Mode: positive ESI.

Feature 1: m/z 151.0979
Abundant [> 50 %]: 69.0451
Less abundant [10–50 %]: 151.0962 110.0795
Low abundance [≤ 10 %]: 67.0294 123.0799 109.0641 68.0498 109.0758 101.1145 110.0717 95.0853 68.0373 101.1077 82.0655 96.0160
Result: Ion formula C7H11N4+; adduct and structure open. Confidence 0.99. Elutes at 602 s.
Peak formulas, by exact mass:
- 67.0294 C3H3N2+ loss of C4H8N2
- 68.0498 C4H6N+ loss of C3H5N3
- 69.0451 C3H5N2+ loss of C4H6N2
- 151.0962 precursor

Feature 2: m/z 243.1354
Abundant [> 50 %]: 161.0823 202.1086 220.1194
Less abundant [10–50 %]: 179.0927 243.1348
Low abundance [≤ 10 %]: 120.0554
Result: Ion formula C12H15N6+; adduct and structure open. Another ion of the same compound would help confirm this. Confidence 0.98. Elutes at 602 s.
Peak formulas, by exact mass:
- 120.0554 C6H6N3+ loss of C6H9N3
- 161.0823 C8H9N4+ loss of C4H6N2
- 202.1086 C10H12N5+ loss of C2H3N
- 243.1348 precursor

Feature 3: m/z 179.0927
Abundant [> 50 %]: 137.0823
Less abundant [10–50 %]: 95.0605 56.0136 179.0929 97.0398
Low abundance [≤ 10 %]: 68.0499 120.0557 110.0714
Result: Ion formula C8H11N4O+; adduct and structure open. Confidence 1.00. Elutes at 601 s.
Peak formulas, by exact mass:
- 56.0136 C2H2NO+ loss of C6H9N3
- 68.0499 C4H6N+ loss of C4H5N3O
- 95.0605 C5H7N2+ loss of C3H4N2O
- 97.0398 C4H5N2O+ loss of C4H6N2
- 120.0557 C6H6N3+ loss of C2H5NO
- 137.0823 C6H9N4+ loss of C2H2O
- 179.0929 precursor

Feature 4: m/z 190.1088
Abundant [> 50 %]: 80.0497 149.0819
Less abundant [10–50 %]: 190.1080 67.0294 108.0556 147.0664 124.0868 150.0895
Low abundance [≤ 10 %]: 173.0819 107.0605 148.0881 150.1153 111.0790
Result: Ion formula C9H12N5+; adduct and structure open. Confidence 0.98. Elutes at 601 s.
Peak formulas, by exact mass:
- 67.0294 C3H3N2+ loss of C6H9N3
- 80.0497 C5H6N+ loss of C4H6N4
- 107.0605 C6H7N2+ loss of C3H5N3
- 108.0556 C5H6N3+ loss of C4H6N2
- 124.0868 C6H10N3+ loss of C3H2N2
- 147.0664 C7H7N4+ loss of C2H5N
- 149.0819 C7H9N4+ loss of C2H3N
- 150.0895 C7H10N4+•
- 173.0819 C9H9N4+ loss of NH3
- 190.1080 precursor

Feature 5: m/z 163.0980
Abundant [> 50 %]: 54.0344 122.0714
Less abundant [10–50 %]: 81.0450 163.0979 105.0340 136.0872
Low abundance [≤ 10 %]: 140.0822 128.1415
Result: Ion formula C8H11N4+; adduct and structure open. Confidence 1.00. Elutes at 499 s.
Peak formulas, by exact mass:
- 54.0344 C3H4N+ loss of C5H7N3
- 81.0450 C4H5N2+ loss of C4H6N2
- 122.0714 C6H8N3+ loss of C2H3N
- 136.0872 C7H10N3+ loss of HCN
- 163.0979 precursor

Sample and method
Source: Homo sapiens
Mass spectrometer: Q Exactive
Clinical group: osteoarthritis
Material: plasma
Project: 05122022 Osteoarthritis plasma
Repository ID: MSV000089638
